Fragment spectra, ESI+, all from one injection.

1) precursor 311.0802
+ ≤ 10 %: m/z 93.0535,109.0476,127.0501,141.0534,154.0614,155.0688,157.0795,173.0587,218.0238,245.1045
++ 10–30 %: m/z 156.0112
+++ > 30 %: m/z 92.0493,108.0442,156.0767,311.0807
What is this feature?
C12H14N4O4S, seen as [M+H]+. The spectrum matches Sulfadimethoxine, COc1cc(NS(=O)(=O)c2ccc(N)cc2)nc(OC)n1 (MSI level 2). Alternative with the same formula: Sulfadoxine (COc1ncnc(NS(=O)(=O)c2ccc(N)cc2)c1OC). RT 357 s.
Assigned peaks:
  92.0493 = C6H6N+
  108.0442 = C6H6NO+
  127.0501 = C5H7N2O2+ loss of C7H8N2O2S
  154.0614 = C6H8N3O2+ loss of C6H7NO2S
  156.0112 = C6H6NO2S+ loss of C6H9N3O2
  156.0767 = C6H10N3O2+ loss of C6H5NO2S
  218.0238 = C6H8N3O4S+ loss of C6H7N
  311.0807 = precursor

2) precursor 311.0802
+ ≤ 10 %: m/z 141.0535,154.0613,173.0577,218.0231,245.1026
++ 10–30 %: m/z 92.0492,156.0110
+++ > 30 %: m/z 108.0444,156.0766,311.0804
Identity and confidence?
[M+H]+ of Sulfadimethoxine (C12H14N4O4S); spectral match. COc1cc(NS(=O)(=O)c2ccc(N)cc2)nc(OC)n1 The spectrum does not separate it from Sulfadoxine (COc1ncnc(NS(=O)(=O)c2ccc(N)cc2)c1OC). Compound class: Benzene and substituted derivatives. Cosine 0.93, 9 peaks. RT 371 s.
Assigned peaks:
  92.0492 = C6H6N+
  108.0444 = C6H6NO+
  141.0535 = C7H9O3+ loss of C5H6N4OS
  154.0613 = C6H8N3O2+ loss of C6H7NO2S
  156.0110 = C6H6NO2S+ loss of C6H9N3O2
  156.0766 = C6H10N3O2+ loss of C6H5NO2S
  218.0231 = C6H8N3O4S+ loss of C6H7N
  245.1026 = C12H13N4O2+ loss of H2O2S
  311.0804 = precursor

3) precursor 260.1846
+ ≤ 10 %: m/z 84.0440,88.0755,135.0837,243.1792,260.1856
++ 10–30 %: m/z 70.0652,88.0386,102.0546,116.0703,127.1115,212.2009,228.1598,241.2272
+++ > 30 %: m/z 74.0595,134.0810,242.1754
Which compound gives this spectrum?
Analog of Thr-C8:0 (CCCCCCCC(=O)NC(C(=O)O)C(C)O); mass difference +14.0157, +CH2. That gives C13H25NO4 ([M+H]+). The scaffold is a hypothesis. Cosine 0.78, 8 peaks. RT 440 s.
Assigned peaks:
  70.0652 = C4H8N+ loss of C9H18O4
  74.0595 = C3H8NO+ loss of C10H18O3
  84.0440 = C4H6NO+ loss of C9H20O3
  88.0386 = C3H6NO2+ loss of C10H20O2
  88.0755 = C4H10NO+ loss of C9H16O3
  102.0546 = C4H8NO2+ loss of C9H18O2
  116.0703 = C5H10NO2+ loss of C8H16O2
  127.1115 = C8H15O+ loss of C5H11NO3
  134.0810 = C5H12NO3+ loss of C8H14O
  228.1598 = C12H22NO3+ loss of CH4O
  242.1754 = C13H24NO3+ loss of H2O
  260.1856 = precursor

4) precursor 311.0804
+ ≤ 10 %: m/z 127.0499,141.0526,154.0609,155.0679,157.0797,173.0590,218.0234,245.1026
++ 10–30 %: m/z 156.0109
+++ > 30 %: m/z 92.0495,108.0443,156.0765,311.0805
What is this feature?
Neutral formula C12H14N4O4S ([M+H]+); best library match Sulfadimethoxine, SMILES COc1cc(NS(=O)(=O)c2ccc(N)cc2)nc(OC)n1. The spectrum does not separate it from Sulfadoxine (COc1ncnc(NS(=O)(=O)c2ccc(N)cc2)c1OC). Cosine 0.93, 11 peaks. RT 327 s.
Assigned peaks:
  92.0495 = C6H6N+
  108.0443 = C6H6NO+
  127.0499 = C5H7N2O2+ loss of C7H8N2O2S
  154.0609 = C6H8N3O2+ loss of C6H7NO2S
  156.0109 = C6H6NO2S+ loss of C6H9N3O2
  156.0765 = C6H10N3O2+ loss of C6H5NO2S
  218.0234 = C6H8N3O4S+ loss of C6H7N
  245.1026 = C12H13N4O2+ loss of H2O2S
  311.0805 = precursor

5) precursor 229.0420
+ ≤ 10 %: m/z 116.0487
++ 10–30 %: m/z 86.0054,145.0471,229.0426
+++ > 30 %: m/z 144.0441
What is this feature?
Likely formula C12H8N2OS ([M+H]+, ion C12H9N2OS+). Likely class: Indoles and derivatives. Confidence 1.00. RT 461 s.
Ranked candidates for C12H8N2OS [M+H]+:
  Indothiazinone, O=C(c1nccs1)c1c[nH]c2ccccc12 (0.30)
  O=C(c1cncs1)c1c[nH]c2ccccc12 (in silico) (0.06)
  something else (0.64)
Assigned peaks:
  86.0054 = C3H4NS+ loss of C9H5NO
  116.0487 = C8H6N+ loss of C4H3NOS
  144.0441 = C9H6NO+ loss of C3H3NS
  229.0426 = precursor

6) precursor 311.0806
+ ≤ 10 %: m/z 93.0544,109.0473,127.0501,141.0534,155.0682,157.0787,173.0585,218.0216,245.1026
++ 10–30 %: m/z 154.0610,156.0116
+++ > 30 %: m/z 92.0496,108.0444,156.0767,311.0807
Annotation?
Putatively Sulfadimethoxine (C12H14N4O4S, [M+H]+): COc1cc(NS(=O)(=O)c2ccc(N)cc2)nc(OC)n1 The isomer Sulfadoxine (COc1ncnc(NS(=O)(=O)c2ccc(N)cc2)c1OC) fits about as well. (Benzenoids / Benzene and substituted derivatives). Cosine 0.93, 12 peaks. RT 342 s.
Assigned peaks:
  92.0496 = C6H6N+
  108.0444 = C6H6NO+
  127.0501 = C5H7N2O2+ loss of C7H8N2O2S
  154.0610 = C6H8N3O2+ loss of C6H7NO2S
  156.0116 = C6H6NO2S+ loss of C6H9N3O2
  156.0767 = C6H10N3O2+ loss of C6H5NO2S
  218.0216 = C6H8N3O4S+ loss of C6H7N
  245.1026 = C12H13N4O2+ loss of H2O2S
  311.0807 = precursor

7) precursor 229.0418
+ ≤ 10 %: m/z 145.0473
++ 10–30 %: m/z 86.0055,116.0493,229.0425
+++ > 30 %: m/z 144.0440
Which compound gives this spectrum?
Likely formula C12H8N2OS ([M+H]+, ion C12H9N2OS+). Likely class: Indoles and derivatives. Confidence 1.00. RT 463 s.
Ranked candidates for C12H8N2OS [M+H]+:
  Indothiazinone, O=C(c1nccs1)c1c[nH]c2ccccc12 (0.30)
  O=C(c1cncs1)c1c[nH]c2ccccc12 (in silico) (0.06)
  something else (0.64)
Assigned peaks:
  86.0055 = C3H4NS+ loss of C9H5NO
  116.0493 = C8H6N+ loss of C4H3NOS
  144.0440 = C9H6NO+ loss of C3H3NS
  229.0425 = precursor

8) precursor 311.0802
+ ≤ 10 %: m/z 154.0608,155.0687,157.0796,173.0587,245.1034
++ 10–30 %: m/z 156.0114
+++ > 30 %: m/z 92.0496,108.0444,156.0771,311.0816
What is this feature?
Level 2: Sulfadimethoxine | C12H14N4O4S | [M+H]+ | COc1cc(NS(=O)(=O)c2ccc(N)cc2)nc(OC)n1 Ambiguous: Sulfadoxine (COc1ncnc(NS(=O)(=O)c2ccc(N)cc2)c1OC) fits too. Compound class: Benzenoids / Benzene and substituted derivatives. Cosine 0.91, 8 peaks. RT 325 s.
Assigned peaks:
  92.0496 = C6H6N+
  108.0444 = C6H6NO+
  154.0608 = C6H8N3O2+ loss of C6H7NO2S
  156.0114 = C6H6NO2S+ loss of C6H9N3O2
  156.0771 = C6H10N3O2+ loss of C6H5NO2S
  245.1034 = C12H13N4O2+ loss of H2O2S
  311.0816 = precursor

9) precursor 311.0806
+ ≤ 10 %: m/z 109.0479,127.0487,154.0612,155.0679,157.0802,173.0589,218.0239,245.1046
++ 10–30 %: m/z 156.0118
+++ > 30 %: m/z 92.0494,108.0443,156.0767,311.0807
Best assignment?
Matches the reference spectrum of Sulfadimethoxine. Formula C12H14N4O4S, ion [M+H]+, structure COc1cc(NS(=O)(=O)c2ccc(N)cc2)nc(OC)n1. Ambiguous: Sulfadoxine (COc1ncnc(NS(=O)(=O)c2ccc(N)cc2)c1OC) fits too. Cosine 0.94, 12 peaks. RT 343 s.
Assigned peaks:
  92.0494 = C6H6N+
  108.0443 = C6H6NO+
  154.0612 = C6H8N3O2+ loss of C6H7NO2S
  156.0118 = C6H6NO2S+ loss of C6H9N3O2
  156.0767 = C6H10N3O2+ loss of C6H5NO2S
  311.0807 = precursor

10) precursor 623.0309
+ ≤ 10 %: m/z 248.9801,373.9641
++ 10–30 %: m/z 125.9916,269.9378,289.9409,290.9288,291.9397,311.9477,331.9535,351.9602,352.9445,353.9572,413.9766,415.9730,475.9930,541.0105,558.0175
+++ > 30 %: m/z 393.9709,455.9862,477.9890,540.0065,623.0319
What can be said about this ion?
No confident match or formula. RT 419 s.

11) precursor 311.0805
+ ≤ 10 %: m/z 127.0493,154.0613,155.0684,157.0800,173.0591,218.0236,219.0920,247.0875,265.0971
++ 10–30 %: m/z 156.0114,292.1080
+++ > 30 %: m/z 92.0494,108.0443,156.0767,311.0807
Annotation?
[M+H]+ of Sulfadimethoxine (C12H14N4O4S); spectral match. COc1cc(NS(=O)(=O)c2ccc(N)cc2)nc(OC)n1 Could also be Sulfadoxine (COc1ncnc(NS(=O)(=O)c2ccc(N)cc2)c1OC). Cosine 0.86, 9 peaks. RT 313 s.
Assigned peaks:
  92.0494 = C6H6N+
  108.0443 = C6H6NO+
  127.0493 = C5H7N2O2+ loss of C7H8N2O2S
  154.0613 = C6H8N3O2+ loss of C6H7NO2S
  156.0114 = C6H6NO2S+ loss of C6H9N3O2
  156.0767 = C6H10N3O2+ loss of C6H5NO2S
  218.0236 = C6H8N3O4S+ loss of C6H7N
  311.0807 = precursor

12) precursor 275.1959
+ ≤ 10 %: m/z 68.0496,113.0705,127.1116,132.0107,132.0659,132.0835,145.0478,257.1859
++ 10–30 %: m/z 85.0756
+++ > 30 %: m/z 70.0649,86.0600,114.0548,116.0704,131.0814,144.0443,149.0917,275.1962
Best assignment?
Likely formula C13H26N2O4 ([M+H]+, ion C13H27N2O4+). Likely class: Carboxylic acids and derivatives. Confidence 0.99. RT 354 s.
Ranked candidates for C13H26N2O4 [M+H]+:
  CCCCCCCC(=O)N(O)CCCC(N)C(=O)O (in silico) (0.13)
  something else (0.87)
Assigned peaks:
  68.0496 = C4H6N+
  70.0649 = C4H8N+
  85.0756 = C4H9N2+ loss of C9H18O4
  86.0600 = C4H8NO+ loss of C9H19NO3
  113.0705 = C5H9N2O+ loss of C8H18O3
  114.0548 = C5H8NO2+ loss of C8H19NO2
  116.0704 = C5H10NO2+ loss of C8H17NO2
  127.1116 = C8H15O+ loss of C5H12N2O3
  131.0814 = C5H11N2O2+ loss of C8H16O2
  132.0659 = C5H10NO3+ loss of C8H17NO
  149.0917 = C5H13N2O3+ loss of C8H14O
  257.1859 = C13H25N2O3+ loss of H2O
  275.1962 = precursor

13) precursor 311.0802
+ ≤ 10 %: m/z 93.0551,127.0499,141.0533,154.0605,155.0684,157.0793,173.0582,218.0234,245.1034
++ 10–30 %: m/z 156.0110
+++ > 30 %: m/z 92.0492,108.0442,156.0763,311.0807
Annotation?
C12H14N4O4S, seen as [M+H]+. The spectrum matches Sulfadimethoxine, COc1cc(NS(=O)(=O)c2ccc(N)cc2)nc(OC)n1 (MSI level 2). Ambiguous: Sulfadoxine (COc1ncnc(NS(=O)(=O)c2ccc(N)cc2)c1OC) fits too. RT 356 s.
Assigned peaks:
  92.0492 = C6H6N+
  108.0442 = C6H6NO+
  127.0499 = C5H7N2O2+ loss of C7H8N2O2S
  154.0605 = C6H8N3O2+ loss of C6H7NO2S
  156.0110 = C6H6NO2S+ loss of C6H9N3O2
  156.0763 = C6H10N3O2+ loss of C6H5NO2S
  173.0582 = C9H7N3O+•
  218.0234 = C6H8N3O4S+ loss of C6H7N
  245.1034 = C12H13N4O2+ loss of H2O2S
  311.0807 = precursor

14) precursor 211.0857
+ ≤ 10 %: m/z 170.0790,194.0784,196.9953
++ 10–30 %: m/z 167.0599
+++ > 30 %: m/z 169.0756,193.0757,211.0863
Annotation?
C13H10N2O, seen as [M+H]+; assigned to 1-acetyl beta carboline, CC(=O)c1nccc2c1[nH]c1ccccc12. Likely class: Harmala alkaloids. Confidence 0.92. RT 450 s.
Ranked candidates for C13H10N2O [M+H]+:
  1-acetyl beta carboline, CC(=O)c1nccc2c1[nH]c1ccccc12 (0.92)
  something else (0.08)
Assigned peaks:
  167.0599 = C11H7N2+ loss of C2H4O
  169.0756 = C11H9N2+ loss of C2H2O
  193.0757 = C13H9N2+ loss of H2O
  211.0863 = precursor

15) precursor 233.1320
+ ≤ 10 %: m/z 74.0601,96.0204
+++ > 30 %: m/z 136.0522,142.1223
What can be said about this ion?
No annotation. RT 381 s.

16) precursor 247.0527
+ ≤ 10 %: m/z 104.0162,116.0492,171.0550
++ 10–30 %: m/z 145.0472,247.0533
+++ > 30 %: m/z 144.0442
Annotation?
Likely formula C12H10N2O2S ([M+H]+, ion C12H11N2O2S+). Confidence 0.87. RT 368 s.
Assigned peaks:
  104.0162 = C3H6NOS+ loss of C9H5NO
  116.0492 = C8H6N+ loss of C4H5NO2S
  144.0442 = C9H6NO+ loss of C3H5NOS
  171.0550 = C10H7N2O+ loss of C2H4OS
  247.0533 = precursor

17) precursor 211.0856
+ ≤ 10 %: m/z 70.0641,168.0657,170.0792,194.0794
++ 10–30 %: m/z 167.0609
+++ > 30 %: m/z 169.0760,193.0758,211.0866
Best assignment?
C13H10N2O, seen as [M+H]+; assigned to 1-acetyl beta carboline, CC(=O)c1nccc2c1[nH]c1ccccc12. Likely class: Harmala alkaloids. Confidence 0.93. RT 465 s.
Ranked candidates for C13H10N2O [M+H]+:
  1-acetyl beta carboline, CC(=O)c1nccc2c1[nH]c1ccccc12 (0.93)
  something else (0.07)
Assigned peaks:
  167.0609 = C11H7N2+ loss of C2H4O
  169.0760 = C11H9N2+ loss of C2H2O
  193.0758 = C13H9N2+ loss of H2O
  211.0866 = precursor

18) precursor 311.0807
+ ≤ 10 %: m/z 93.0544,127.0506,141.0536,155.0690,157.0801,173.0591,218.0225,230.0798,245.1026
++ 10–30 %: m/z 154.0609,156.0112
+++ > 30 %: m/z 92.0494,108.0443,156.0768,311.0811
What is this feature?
Sulfadimethoxine, C12H14N4O4S, [M+H]+, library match (level 2). SMILES COc1cc(NS(=O)(=O)c2ccc(N)cc2)nc(OC)n1 The spectrum does not separate it from Sulfadoxine (COc1ncnc(NS(=O)(=O)c2ccc(N)cc2)c1OC). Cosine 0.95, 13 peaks. RT 328 s.
Assigned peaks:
  92.0494 = C6H6N+
  108.0443 = C6H6NO+
  127.0506 = C5H7N2O2+ loss of C7H8N2O2S
  141.0536 = C7H9O3+ loss of C5H6N4OS
  154.0609 = C6H8N3O2+ loss of C6H7NO2S
  156.0112 = C6H6NO2S+ loss of C6H9N3O2
  156.0768 = C6H10N3O2+ loss of C6H5NO2S
  218.0225 = C6H8N3O4S+ loss of C6H7N
  245.1026 = C12H13N4O2+ loss of H2O2S
  311.0811 = precursor

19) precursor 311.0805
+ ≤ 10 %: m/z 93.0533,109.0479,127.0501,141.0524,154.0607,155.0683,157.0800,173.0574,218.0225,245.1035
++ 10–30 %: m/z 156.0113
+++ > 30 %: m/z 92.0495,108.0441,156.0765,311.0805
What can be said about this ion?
Sulfadimethoxine, C12H14N4O4S, [M+H]+, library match (level 2). SMILES N(c1cc(OC)nc(OC)n1)S(=O)(=O)c1ccc(N)cc1 The spectrum does not separate it from Sulfadoxine (COc1ncnc(NS(=O)(=O)c2ccc(N)cc2)c1OC). Compound class: Benzenoids > Benzene and substituted derivatives. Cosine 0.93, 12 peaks. RT 340 s.
Assigned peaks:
  92.0495 = C6H6N+
  108.0441 = C6H6NO+
  127.0501 = C5H7N2O2+ loss of C7H8N2O2S
  154.0607 = C6H8N3O2+ loss of C6H7NO2S
  156.0113 = C6H6NO2S+ loss of C6H9N3O2
  156.0765 = C6H10N3O2+ loss of C6H5NO2S
  218.0225 = C6H8N3O4S+ loss of C6H7N
  245.1035 = C12H13N4O2+ loss of H2O2S
  311.0805 = precursor

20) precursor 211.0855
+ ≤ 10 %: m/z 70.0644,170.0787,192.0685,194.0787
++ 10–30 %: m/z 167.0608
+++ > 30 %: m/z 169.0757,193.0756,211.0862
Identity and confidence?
C13H10N2O, seen as [M+H]+; assigned to 1-acetyl beta carboline, CC(=O)c1nccc2c1[nH]c1ccccc12. Confidence 0.93. RT 464 s.
Ranked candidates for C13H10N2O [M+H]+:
  1-acetyl beta carboline, CC(=O)c1nccc2c1[nH]c1ccccc12 (0.93)
  something else (0.07)
Assigned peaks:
  167.0608 = C11H7N2+ loss of C2H4O
  169.0757 = C11H9N2+ loss of C2H2O
  193.0756 = C13H9N2+ loss of H2O
  211.0862 = precursor

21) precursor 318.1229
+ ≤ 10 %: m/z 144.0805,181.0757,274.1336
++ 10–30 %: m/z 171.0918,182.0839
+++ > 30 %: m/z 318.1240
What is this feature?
Ion formula probably C19H16N3O2+. Confidence 0.75. RT 359 s.
Assigned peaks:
  144.0805 = C10H10N+ loss of C9H6N2O2
  171.0918 = C11H11N2+ loss of C8H5NO2
  181.0757 = C12H9N2+ loss of C7H7NO2
  182.0839 = C12H10N2+•
  274.1336 = C18H16N3+ loss of CO2
  318.1240 = precursor

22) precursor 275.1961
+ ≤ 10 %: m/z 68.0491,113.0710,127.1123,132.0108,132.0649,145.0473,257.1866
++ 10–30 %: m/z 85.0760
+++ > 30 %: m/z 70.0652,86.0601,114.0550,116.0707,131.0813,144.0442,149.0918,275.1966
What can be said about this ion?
Likely formula C13H26N2O4 ([M+H]+, ion C13H27N2O4+). Likely class: Carboxylic acids and derivatives. Confidence 0.98. RT 356 s.
Ranked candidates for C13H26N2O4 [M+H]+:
  CCCCCCCC(=O)N(O)CCCC(N)C(=O)O (in silico) (0.13)
  something else (0.87)
Assigned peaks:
  68.0491 = C4H6N+
  70.0652 = C4H8N+
  85.0760 = C4H9N2+ loss of C9H18O4
  86.0601 = C4H8NO+ loss of C9H19NO3
  113.0710 = C5H9N2O+ loss of C8H18O3
  114.0550 = C5H8NO2+ loss of C8H19NO2
  116.0707 = C5H10NO2+ loss of C8H17NO2
  127.1123 = C8H15O+ loss of C5H12N2O3
  131.0813 = C5H11N2O2+ loss of C8H16O2
  132.0649 = C5H10NO3+ loss of C8H17NO
  149.0918 = C5H13N2O3+ loss of C8H14O
  257.1866 = C13H25N2O3+ loss of H2O
  275.1966 = precursor

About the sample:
Organism or sample type: Burkholderia cenocepacia
MS platform: impact II
Sample metadata: medium: M9 minimal medium; extract: ethyl acetate; method: positive mode, impact II; strain: J2315
Project: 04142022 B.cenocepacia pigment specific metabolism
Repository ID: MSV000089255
